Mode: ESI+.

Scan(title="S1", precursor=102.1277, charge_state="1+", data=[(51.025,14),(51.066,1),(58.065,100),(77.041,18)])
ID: C6H16N+; most likely C6H15N as [M+H]+. No structure assigned. Class: Organonitrogen compounds. Estimated probability 0.92. Retention time: 3.6 min.
Possible structures (probability): 0.40 Triethylamine, CCN(CC)CC as [M+H]+; 0.22 trimethyl(propyl)azanium, CCC[N+](C)(C)C as [M]+; 0.05 N,N-dimethylbutylamine, CCCCN(C)C as [M+H]+; 0.04 diethyl(dimethyl)azanium, CC[N+](C)(C)CC as [M]+; 0.29 other
Peak assignments: 58.065: C3H8N+

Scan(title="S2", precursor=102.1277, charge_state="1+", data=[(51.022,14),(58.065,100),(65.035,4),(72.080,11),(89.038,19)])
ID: C6H16N+; most likely C6H15N as [M+H]+. No structure assigned. Class: Organonitrogen compounds. Estimated probability 0.98. Retention time: 3.6 min.
Possible structures for C6H15N [M+H]+ (probability): 0.38 Triethylamine, CCN(CC)CC; 0.09 Dipropylamine, CCCNCCC; 0.07 hexylamine, CCCCCCN; 0.46 other
Peak assignments: 58.065: C3H8N+; 72.080: C4H10N+

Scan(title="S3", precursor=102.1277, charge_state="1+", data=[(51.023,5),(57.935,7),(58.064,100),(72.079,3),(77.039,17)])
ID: C6H16N+; most likely C6H15N as [M+H]+. No structure assigned. Class: Organonitrogen compounds. Estimated probability 0.98. Retention time: 3.6 min.
Possible structures for C6H15N [M+H]+ (probability): 0.35 Triethylamine, CCN(CC)CC; 0.04 Dipropylamine, CCCNCCC; 0.04 N,N-dimethylbutylamine, CCCCN(C)C; 0.57 other
Peak assignments: 58.064: C3H8N+

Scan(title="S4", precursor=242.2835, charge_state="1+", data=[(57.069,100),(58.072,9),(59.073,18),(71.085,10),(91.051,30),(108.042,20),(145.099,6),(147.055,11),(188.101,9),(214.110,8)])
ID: Ion formula C16H36N+; adduct and structure open. Class: Organonitrogen compounds. Estimated probability 0.98. Retention time: 3.6 min.
Peak assignments: 57.069: C4H9+; 71.085: C5H11+

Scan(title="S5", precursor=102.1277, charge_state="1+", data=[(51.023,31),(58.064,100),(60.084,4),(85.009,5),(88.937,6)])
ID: C6H16N+; most likely C6H15N as [M+H]+. No structure assigned. Class: Organonitrogen compounds. Estimated probability 0.98. Retention time: 3.7 min.
Possible structures for C6H15N [M+H]+ (probability): 0.35 Triethylamine, CCN(CC)CC; 0.13 1,3-Dimethylbutylamine, CC(C)CC(C)N; 0.10 4-methylpentan-1-amine, CC(C)CCCN; 0.06 N,N-dimethylbutylamine, CCCCN(C)C; 0.36 other
Peak assignments: 58.064: C3H8N+

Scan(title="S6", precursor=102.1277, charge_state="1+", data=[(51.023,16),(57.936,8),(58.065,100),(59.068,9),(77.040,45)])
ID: C6H16N+; most likely C6H15N as [M+H]+. No structure assigned. Class: Organonitrogen compounds. Estimated probability 0.95. Retention time: 3.7 min.
Possible structures for C6H15N [M+H]+ (probability): 0.38 Triethylamine, CCN(CC)CC; 0.10 1,3-Dimethylbutylamine, CC(C)CC(C)N; 0.08 N,N-dimethylbutylamine, CCCCN(C)C; 0.44 other
Peak assignments: 58.065: C3H8N+

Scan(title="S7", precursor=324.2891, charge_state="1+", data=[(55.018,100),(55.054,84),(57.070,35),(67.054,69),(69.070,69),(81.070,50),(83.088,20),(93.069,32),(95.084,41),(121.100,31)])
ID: Ion formula C20H38NO2+; adduct and structure open. Estimated probability 0.98. Retention time: 3.7 min.
Peak assignments: 55.018: C3H3O+; 55.054: C4H7+; 57.070: C4H9+; 67.054: C5H7+; 69.070: C5H9+; 81.070: C6H9+; 93.069: C7H9+; 95.084: C7H11+; 121.100: C9H13+

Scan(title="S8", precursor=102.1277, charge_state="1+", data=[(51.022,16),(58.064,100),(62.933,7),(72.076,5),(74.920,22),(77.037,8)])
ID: C6H16N+; most likely C6H15N as [M+H]+. No structure assigned. Class: Organonitrogen compounds. Estimated probability 0.91. Retention time: 3.8 min.
Possible structures (probability): 0.40 Triethylamine, CCN(CC)CC as [M+H]+; 0.22 trimethyl(propyl)azanium, CCC[N+](C)(C)C as [M]+; 0.05 N,N-dimethylbutylamine, CCCCN(C)C as [M+H]+; 0.04 diethyl(dimethyl)azanium, CC[N+](C)(C)CC as [M]+; 0.29 other
Peak assignments: 58.064: C3H8N+

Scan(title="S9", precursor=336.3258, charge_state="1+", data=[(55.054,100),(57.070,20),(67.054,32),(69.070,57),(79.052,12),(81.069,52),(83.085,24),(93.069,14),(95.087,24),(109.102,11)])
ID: Ion formula C22H42NO+; adduct and structure open. Estimated probability 0.99. Retention time: 3.9 min.
Peak assignments: 55.054: C4H7+; 57.070: C4H9+; 67.054: C5H7+; 69.070: C5H9+; 81.069: C6H9+; 83.085: C6H11+; 93.069: C7H9+; 95.087: C7H11+; 109.102: C8H13+

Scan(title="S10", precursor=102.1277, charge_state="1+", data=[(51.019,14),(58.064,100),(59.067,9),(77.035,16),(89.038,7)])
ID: C6H16N+; most likely C6H15N as [M+H]+. No structure assigned. Class: Organonitrogen compounds. Estimated probability 0.97. Retention time: 3.9 min.
Possible structures for C6H15N [M+H]+ (probability): 0.38 Triethylamine, CCN(CC)CC; 0.10 Dipropylamine, CCCNCCC; 0.09 1,3-Dimethylbutylamine, CC(C)CC(C)N; 0.43 other
Peak assignments: 58.064: C3H8N+

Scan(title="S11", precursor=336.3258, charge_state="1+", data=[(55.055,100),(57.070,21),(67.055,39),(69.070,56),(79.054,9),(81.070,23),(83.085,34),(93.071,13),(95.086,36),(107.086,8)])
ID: Ion formula C22H42NO+; adduct and structure open. Estimated probability 0.99. Retention time: 4.0 min.
Peak assignments: 55.055: C4H7+; 57.070: C4H9+; 67.055: C5H7+; 69.070: C5H9+; 79.054: C6H7+; 81.070: C6H9+; 83.085: C6H11+; 95.086: C7H11+; 107.086: C8H11+

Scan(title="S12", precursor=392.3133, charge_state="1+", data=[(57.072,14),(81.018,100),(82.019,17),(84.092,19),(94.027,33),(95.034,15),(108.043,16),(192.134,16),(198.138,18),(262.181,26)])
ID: No annotation. Retention time: 4.0 min.

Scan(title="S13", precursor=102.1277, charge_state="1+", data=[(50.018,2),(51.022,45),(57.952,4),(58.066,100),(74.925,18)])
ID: C6H16N+; most likely C6H15N as [M+H]+. No structure assigned. Class: Organonitrogen compounds. Estimated probability 0.95. Retention time: 4.0 min.
Possible structures for C6H15N [M+H]+ (probability): 0.38 Triethylamine, CCN(CC)CC; 0.09 1,3-Dimethylbutylamine, CC(C)CC(C)N; 0.09 Dipropylamine, CCCNCCC; 0.08 N,N-dimethylbutylamine, CCCCN(C)C; 0.36 other
Peak assignments: 58.066: C3H8N+

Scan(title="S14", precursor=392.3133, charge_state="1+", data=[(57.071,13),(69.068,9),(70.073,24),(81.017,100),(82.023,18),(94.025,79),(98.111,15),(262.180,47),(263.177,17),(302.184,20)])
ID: No annotation. Retention time: 4.0 min.

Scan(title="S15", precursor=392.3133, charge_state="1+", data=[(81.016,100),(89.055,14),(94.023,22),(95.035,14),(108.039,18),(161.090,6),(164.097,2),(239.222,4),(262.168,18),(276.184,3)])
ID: Unknown. Retention time: 4.0 min.

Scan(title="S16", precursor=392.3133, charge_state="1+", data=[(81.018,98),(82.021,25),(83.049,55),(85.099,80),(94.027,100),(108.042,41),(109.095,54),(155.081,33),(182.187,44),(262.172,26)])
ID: No confident match or formula. Retention time: 4.0 min.

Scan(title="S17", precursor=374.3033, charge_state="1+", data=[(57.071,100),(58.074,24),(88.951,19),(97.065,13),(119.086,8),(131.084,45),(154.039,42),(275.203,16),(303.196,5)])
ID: Ion formula C22H41NNaO2+; adduct and structure open. This ion alone may not settle the call. Estimated probability 0.97. Retention time: 4.1 min.
Peak assignments: 57.071: C4H9+; 97.065: C6H9O+; 119.086: C9H11+

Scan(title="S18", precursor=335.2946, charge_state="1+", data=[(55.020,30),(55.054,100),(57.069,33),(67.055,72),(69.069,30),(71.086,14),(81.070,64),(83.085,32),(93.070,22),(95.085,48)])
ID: Ion formula C22H39O2+; adduct and structure open. Estimated probability 0.99. Retention time: 4.1 min.
Peak assignments: 55.054: C4H7+; 57.069: C4H9+; 67.055: C5H7+; 69.069: C5H9+; 71.086: C5H11+; 81.070: C6H9+; 83.085: C6H11+; 93.070: C7H9+; 95.085: C7H11+

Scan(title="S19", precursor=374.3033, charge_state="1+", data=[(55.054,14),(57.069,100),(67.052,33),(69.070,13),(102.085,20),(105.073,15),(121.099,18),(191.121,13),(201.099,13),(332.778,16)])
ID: Ion formula C22H41NNaO2+; adduct and structure open. This ion alone may not settle the call. Estimated probability 0.97. Retention time: 4.1 min.
Peak assignments: 55.054: C4H7+; 57.069: C4H9+; 69.070: C5H9+

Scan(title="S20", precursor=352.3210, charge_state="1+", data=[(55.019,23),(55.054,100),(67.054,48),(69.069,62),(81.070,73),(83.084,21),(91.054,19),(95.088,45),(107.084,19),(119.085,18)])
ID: Ion formula C22H42NO2+; adduct and structure open. Estimated probability 0.99. Retention time: 4.1 min.
Peak assignments: 55.019: C3H3O+; 55.054: C4H7+; 67.054: C5H7+; 69.069: C5H9+; 81.070: C6H9+; 83.084: C6H11+; 91.054: C7H7+; 107.084: C8H11+; 119.085: C9H11+

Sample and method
Species named by the depositors: Marine sponges, algae and tunicates
Preparation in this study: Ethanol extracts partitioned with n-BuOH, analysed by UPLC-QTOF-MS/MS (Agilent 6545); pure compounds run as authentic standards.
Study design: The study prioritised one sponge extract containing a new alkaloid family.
Material: marine sponge n-BuOH extract
Method: UPLC-QTOF MS/MS, Agilent 6545
Extract: n-BuOH partition of EtOH extract
Data set: Marine Specimens Lab
